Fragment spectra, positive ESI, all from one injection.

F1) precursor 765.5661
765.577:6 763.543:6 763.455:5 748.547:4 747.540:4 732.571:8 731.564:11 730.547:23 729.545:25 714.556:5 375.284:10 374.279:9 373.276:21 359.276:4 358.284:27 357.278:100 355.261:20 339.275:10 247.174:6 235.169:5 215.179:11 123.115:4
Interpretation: Ion formula C48H77O7+; adduct and structure open. Class: Steroids and steroid derivatives. Observed at 5.6 min.
Peak assignments: 729.545 C48H73O5+ loss of 2 H2O; 375.284 C24H39O3+; 373.276 C24H37O3+; 359.276 C20H39O5+; 357.278 C24H37O2+; 355.261 C24H35O2+; 235.169 C15H23O2+; 215.179 C16H23+; 123.115 C9H15+
Structure candidates, most likely first: CC(CCC(=O)O)C1CCC2C3C(O)CC4CC(OC(=O)CCC(C)C5CCC6C7C(O)CC8CC(O)CCC8(C)C7CC(O)C56C)CCC4(C)C3CCC12C as [M+H-H2O]+ 0.24; CC(CCC(=O)OC1CCC2(C)C(CCC3C2CC(O)C2(C)C(C(C)CCC(=O)O)CCC32)C1)C1CCC2C3CCC4CC(O)CCC4(C)C3CC(=O)C12C as [M+H]+ 0.13; CC(CCC(=O)OC1CCC2(C)C(C1)CC(O)C1C2CCC2(C)C(C(C)CCC(=O)O)CCC12)C1CCC2C3C(=O)CC4CC(O)CCC4(C)C3CCC12C as [M+H]+ 0.12; CC(CCC(=O)OC(=O)CCC(C)C1CCC2C3C(O)CC4CC(O)CCC4(C)C3CC(O)C12C)C1CCC2C3C(O)CC4CC(O)CCC4(C)C3CCC12C as [M+H-H2O]+ 0.06; CC(CCC(=O)OC1CCC2(C)C(C1)CC(O)C1C2CC(O)C2(C)C(C(C)CCC(=O)O)CCC12)C1CCC2C3CCC4CC(O)CCC4(C)C3CC(O)C12C as [M+H-H2O]+ 0.05; none of these 0.40

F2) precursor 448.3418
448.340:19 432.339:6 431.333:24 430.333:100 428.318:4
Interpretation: Ion formula C27H46NO4+; adduct and structure open. Class: Steroids and steroid derivatives. Observed at 3.0 min.
Peak assignments: 448.340 precursor; 430.333 C27H44NO3+ loss of H2O

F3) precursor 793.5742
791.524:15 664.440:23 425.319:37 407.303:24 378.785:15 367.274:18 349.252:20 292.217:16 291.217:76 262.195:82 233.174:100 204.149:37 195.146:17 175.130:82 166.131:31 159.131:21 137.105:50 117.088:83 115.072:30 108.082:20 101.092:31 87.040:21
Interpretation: Ion formula C44H83NaO8P+; adduct and structure open. This ion alone may not settle the call. Observed at 6.3 min.
Peak assignments: 233.174 C12H25O4+; 175.130 C9H19O3+

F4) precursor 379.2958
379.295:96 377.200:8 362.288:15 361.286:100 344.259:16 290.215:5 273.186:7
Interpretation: Ion C22H39N2O3+, likely [M+H]+ of C22H38N2O3; structure open. Observed at 3.5 min.
Peak assignments: 379.295 precursor; 361.286 C22H37N2O2+ loss of H2O; 344.259 C22H34NO2+ loss of H2O + NH3

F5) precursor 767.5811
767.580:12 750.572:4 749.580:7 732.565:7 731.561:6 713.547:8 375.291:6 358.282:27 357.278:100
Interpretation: [M+H]+ of C48H78O7: CC(CCC(=O)O)C1CCC2C3C(O)CC4CC(OC(=O)CCC(C)C5CCC6C7CCC8CC(O)CCC8(C)C7CC(O)C56C)CCC4(C)C3CCC12C, or an isomer much like it. Observed at 5.8 min.
Peak assignments: 731.561 C48H75O5+ loss of 2 H2O; 713.547 C48H73O4+ loss of 3 H2O; 375.291 C24H39O3+; 357.278 C24H37O2+
Structure candidates for C48H78O7 [M+H]+, most likely first: CC(CCC(=O)OC1CCC2(C)C(CCC3C2CC(O)C2(C)C(C(C)CCC(=O)O)CCC32)C1)C1CCC2C3CCC4CC(O)CCC4(C)C3CC(O)C12C 0.07; CC(CCC(=O)OC1CCC2(C)C(C1)CC(O)C1C2CCC2(C)C(C(C)CCC(=O)O)CCC12)C1CCC2C3C(O)CC4CC(O)CCC4(C)C3CCC12C 0.07; CC(CCC(=O)O)C1CCC2C3C(O)CC4CC(OC(=O)CCC(C)C5CCC6C7CCC8CC(O)CCC8(C)C7CC(O)C56C)CCC4(C)C3CCC12C 0.03; none of these 0.83

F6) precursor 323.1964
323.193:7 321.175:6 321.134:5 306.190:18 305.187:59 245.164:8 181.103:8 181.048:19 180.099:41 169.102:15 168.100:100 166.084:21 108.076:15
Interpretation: Ion formula C17H27N2O4+; adduct and structure open. This ion alone may not settle the call. Observed at 2.8 min.
Peak assignments: 323.193 precursor; 305.187 C17H25N2O3+ loss of H2O; 245.164 C15H21N2O+ loss of C2H6O3; 181.048 C9H9O4+ loss of C8H18N2; 168.100 C9H14NO2+ loss of C8H13NO2; 166.084 C9H12NO2+ loss of C8H15NO2

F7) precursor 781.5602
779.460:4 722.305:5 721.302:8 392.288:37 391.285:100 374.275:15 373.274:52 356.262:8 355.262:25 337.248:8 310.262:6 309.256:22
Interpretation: Ion formula C48H77O8+; adduct and structure open. Observed at 3.9 min.
Peak assignments: 391.285 C24H39O4+; 373.274 C24H37O3+; 355.262 C24H35O2+; 337.248 C24H33O+; 309.256 C23H33+

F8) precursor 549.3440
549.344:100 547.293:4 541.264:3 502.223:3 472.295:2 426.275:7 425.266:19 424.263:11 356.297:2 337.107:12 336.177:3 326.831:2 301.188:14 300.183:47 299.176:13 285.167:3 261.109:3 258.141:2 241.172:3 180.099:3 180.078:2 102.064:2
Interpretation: Not annotated. Observed at 3.3 min.

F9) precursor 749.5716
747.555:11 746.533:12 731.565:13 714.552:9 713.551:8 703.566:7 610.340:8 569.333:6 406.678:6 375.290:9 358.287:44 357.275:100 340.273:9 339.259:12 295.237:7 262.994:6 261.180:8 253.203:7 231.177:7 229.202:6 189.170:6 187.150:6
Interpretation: Ion formula C48H77O6+; adduct and structure open. Observed at 5.6 min.
Peak assignments: 731.565 C48H75O5+ loss of H2O; 713.551 C48H73O4+ loss of 2 H2O; 703.566 C47H75O4+ loss of CH2O2; 375.290 C24H39O3+; 357.275 C24H37O2+

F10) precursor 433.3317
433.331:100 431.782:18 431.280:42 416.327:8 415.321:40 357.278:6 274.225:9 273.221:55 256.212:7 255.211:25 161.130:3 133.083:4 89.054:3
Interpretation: Ion C27H45O4+, likely [M+H]+ of C27H44O4; structure open. Observed at 4.8 min.
Peak assignments: 433.331 precursor; 415.321 C27H43O3+ loss of H2O; 357.278 C24H37O2+ loss of C3H8O2; 273.221 C19H29O+ loss of C8H16O3; 255.211 C19H27+ loss of C8H18O4
Structure candidates for C27H44O4 [M+H]+, most likely first: Barbourgenin, CC1C2C(CC3C4CCC5CC(O)CCC5(C)C4CCC32C)OC12CCC(CO)CO2 0.06; CC1COC(C2(O)OC3CC4C5CCC6CC(O)CCC6(C)C5CCC4(C)C3C2C)C1 0.06; CC1COC2(OC3CC4C5CCC6CC(O)CCC6(C)C5CCC4(C)C3C2C)C(O)C1 0.05; CC1C2C(CC3C4CCC5CC(O)CCC5(C)C4CCC32C)OC12CCC(C)(O)CO2 0.03; none of these 0.80

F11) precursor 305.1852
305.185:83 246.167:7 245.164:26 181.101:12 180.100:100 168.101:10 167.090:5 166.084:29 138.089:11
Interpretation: Ion formula C17H25N2O3+; adduct and structure open. Observed at 2.9 min.
Peak assignments: 305.185 precursor; 245.164 C15H21N2O+ loss of C2H4O2; 180.100 C10H14NO2+ loss of C7H11NO; 168.101 C9H14NO2+ loss of C8H11NO; 166.084 C9H12NO2+ loss of C8H13NO

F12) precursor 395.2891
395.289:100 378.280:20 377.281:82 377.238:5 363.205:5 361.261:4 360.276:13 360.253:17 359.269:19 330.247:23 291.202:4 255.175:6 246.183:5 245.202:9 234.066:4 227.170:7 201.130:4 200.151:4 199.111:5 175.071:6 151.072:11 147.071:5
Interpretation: Ion formula C22H39N2O4+; adduct and structure open. Observed at 3.4 min.
Peak assignments: 395.289 precursor; 377.281 C22H37N2O3+ loss of H2O; 360.253 C22H34NO3+ loss of H2O + NH3; 359.269 C22H35N2O2+ loss of 2 H2O; 246.183 C16H24NO+ loss of C6H15NO3; 245.202 C16H25N2+ loss of C6H14O4; 199.111 C14H15O+ loss of C8H24N2O3; 175.071 C6H11N2O4+; 151.072 C4H11N2O4+

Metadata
Species: Homo sapiens
Instrument: maXis
Clinical group: healthy
Material: feces
Dataset: DrugMetabolism
Accession: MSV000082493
